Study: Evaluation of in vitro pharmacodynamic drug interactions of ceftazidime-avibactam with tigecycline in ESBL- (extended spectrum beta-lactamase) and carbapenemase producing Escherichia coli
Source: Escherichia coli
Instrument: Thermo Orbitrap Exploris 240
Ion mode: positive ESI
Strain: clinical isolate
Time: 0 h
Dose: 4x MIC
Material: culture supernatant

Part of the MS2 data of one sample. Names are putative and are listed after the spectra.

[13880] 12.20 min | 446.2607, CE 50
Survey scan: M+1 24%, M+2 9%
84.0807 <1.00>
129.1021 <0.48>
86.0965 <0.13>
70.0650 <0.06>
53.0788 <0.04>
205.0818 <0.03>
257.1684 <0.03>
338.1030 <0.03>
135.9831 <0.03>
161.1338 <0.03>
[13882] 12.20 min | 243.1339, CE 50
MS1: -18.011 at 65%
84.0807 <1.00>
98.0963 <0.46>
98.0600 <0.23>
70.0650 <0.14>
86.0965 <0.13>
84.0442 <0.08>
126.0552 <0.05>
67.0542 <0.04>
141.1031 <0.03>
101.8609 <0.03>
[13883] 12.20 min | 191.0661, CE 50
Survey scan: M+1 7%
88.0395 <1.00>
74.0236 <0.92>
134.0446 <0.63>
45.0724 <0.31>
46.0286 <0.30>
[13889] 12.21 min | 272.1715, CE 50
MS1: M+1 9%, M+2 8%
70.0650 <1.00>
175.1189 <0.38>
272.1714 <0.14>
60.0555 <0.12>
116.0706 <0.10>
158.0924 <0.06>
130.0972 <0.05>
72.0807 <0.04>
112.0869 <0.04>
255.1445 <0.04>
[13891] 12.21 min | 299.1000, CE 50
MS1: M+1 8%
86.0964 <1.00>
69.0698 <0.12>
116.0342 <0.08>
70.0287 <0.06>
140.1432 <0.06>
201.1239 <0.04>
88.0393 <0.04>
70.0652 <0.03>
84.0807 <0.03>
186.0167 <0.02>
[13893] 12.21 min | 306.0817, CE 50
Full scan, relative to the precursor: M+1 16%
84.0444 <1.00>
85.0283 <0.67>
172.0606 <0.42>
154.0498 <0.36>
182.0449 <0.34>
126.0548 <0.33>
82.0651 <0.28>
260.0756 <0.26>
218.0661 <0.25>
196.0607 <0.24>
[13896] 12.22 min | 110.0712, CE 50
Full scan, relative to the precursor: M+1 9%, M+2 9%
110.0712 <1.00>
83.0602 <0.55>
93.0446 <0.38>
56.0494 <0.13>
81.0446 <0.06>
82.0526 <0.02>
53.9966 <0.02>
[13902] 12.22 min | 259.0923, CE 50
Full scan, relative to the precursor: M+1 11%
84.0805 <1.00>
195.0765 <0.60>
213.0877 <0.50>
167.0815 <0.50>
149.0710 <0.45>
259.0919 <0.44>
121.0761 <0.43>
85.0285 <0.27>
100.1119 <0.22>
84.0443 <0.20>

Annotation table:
13880 (446.2607): Likely formula C19H35N5O7 ([M+H]+, ion C19H36N5O7+).
Assigned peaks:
m/z 70.0650 C4H8N+
m/z 84.0807 C5H10N+
m/z 86.0965 C5H12N+
m/z 129.1021 C6H13N2O+
13882 (243.1339): Ion formula C11H19N2O4+; adduct and structure open.
Assigned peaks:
m/z 67.0542 C5H7+
m/z 70.0650 C4H8N+
m/z 84.0442 C4H6NO+
m/z 84.0807 C5H10N+
m/z 86.0965 C5H12N+
m/z 98.0600 C5H8NO+
m/z 98.0963 C6H12N+
m/z 126.0552 C6H8NO2+
13883 (191.0661): Likely formula C6H10N2O5 ([M+H]+, ion C6H11N2O5+). Class: Carboxylic acids and derivatives. Estimated probability 1.00.
Candidates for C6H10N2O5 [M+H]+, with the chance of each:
0.23 Glycyl-dl-aspartic acid, NCC(=O)NC(CC(=O)O)C(=O)O
0.08 2-(methylcarbamoylamino)butanedioic acid, CNC(=O)NC(CC(=O)O)C(=O)O
0.69 none of these
Assigned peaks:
m/z 46.0286 CH4NO+
m/z 74.0236 C2H4NO2+
m/z 88.0395 C3H6NO2+
m/z 134.0446 C4H8NO4+ loss of C2H3NO
13889 (272.1715): Likely formula C11H21N5O3 ([M+H]+, ion C11H22N5O3+). Class: Carboxylic acids and derivatives. Estimated probability 0.98.
Candidates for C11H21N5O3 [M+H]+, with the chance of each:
0.40 NC(N)=NCCCC(N)C(=O)N1CCCC1C(=O)O
0.07 Prolylarginine, N=C(N)NCCCC(NC(=O)C1CCCN1)C(=O)O
0.53 none of these
Assigned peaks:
m/z 70.0650 C4H8N+
m/z 72.0807 C4H10N+
m/z 116.0706 C5H10NO2+
m/z 130.0972 C5H12N3O+
m/z 158.0924 C6H12N3O2+
m/z 175.1189 C6H15N4O2+ loss of C5H7NO
m/z 272.1714 C11H22N5O3+ (precursor)
13891 (299.1000): Likely formula C9H19N2O7P ([M+H]+, ion C9H20N2O7P+). Class: Carboxylic acids and derivatives. Estimated probability 0.99.
Candidates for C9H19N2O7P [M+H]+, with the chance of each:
0.19 CCC(C)C(N)C(=O)NC(COP(=O)(O)O)C(=O)O (in silico)
0.04 CC(C)CC(N)C(=O)NC(COP(=O)(O)O)C(=O)O (in silico)
0.77 none of these
Assigned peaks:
m/z 69.0698 C5H9+
m/z 70.0287 C3H4NO+
m/z 86.0964 C5H12N+
m/z 116.0342 C4H6NO3+
m/z 140.1432 C9H18N+
13893 (306.0817): Likely formula C11H15NO9 ([M+H]+, ion C11H16NO9+). Class: Carboxylic acids and derivatives.
Assigned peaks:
m/z 82.0651 C5H8N+
m/z 84.0444 C4H6NO+
m/z 85.0283 C4H5O2+
m/z 126.0548 C6H8NO2+
m/z 154.0498 C7H8NO3+
m/z 172.0606 C7H10NO4+
m/z 182.0449 C8H8NO4+
m/z 196.0607 C9H10NO4+
m/z 218.0661 C8H12NO6+ loss of C3H4O3
m/z 260.0756 C10H14NO7+ loss of CH2O2
13896 (110.0712): Ion formula C5H8N3+; adduct and structure open. Possibly formed in the source. Estimated probability 1.00.
Assigned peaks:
m/z 56.0494 C3H6N+ loss of C2H2N2
m/z 81.0446 C4H5N2+ loss of CH3N
m/z 83.0602 C4H7N2+ loss of HCN
m/z 93.0446 C5H5N2+ loss of NH3
m/z 110.0712 C5H8N3+ (precursor)
13902 (259.0923): Likely formula C10H14N2O6 ([M+H]+, ion C10H15N2O6+). Class: Carboxylic acids and derivatives. Estimated probability 0.91.
Candidates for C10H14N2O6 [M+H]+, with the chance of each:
0.18 O=C(O)CCC1N=C(O)C(CCC(=O)O)N=C1O
0.13 N#CCCC(NC(CCC(=O)O)C(=O)O)C(=O)O (in silico)
0.04 5,10-dioxo-1,6-diazecane-2,7-dicarboxylic acid, O=C1CCC(C(=O)O)NC(=O)CCC(C(=O)O)N1
0.03 PyroGlu-Glu, O=C(O)CCC(NC(=O)C1CCC(=O)N1)C(=O)O
0.62 none of these
Assigned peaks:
m/z 84.0443 C4H6NO+
m/z 84.0805 C5H10N+
m/z 85.0285 C4H5O2+
m/z 121.0761 C7H9N2+
m/z 149.0710 C8H9N2O+
m/z 167.0815 C8H11N2O2+ loss of C2H4O4
m/z 195.0765 C9H11N2O3+ loss of CH2O2 + H2O
m/z 213.0877 C9H13N2O4+ loss of CH2O2
m/z 259.0919 C10H15N2O6+ (precursor)
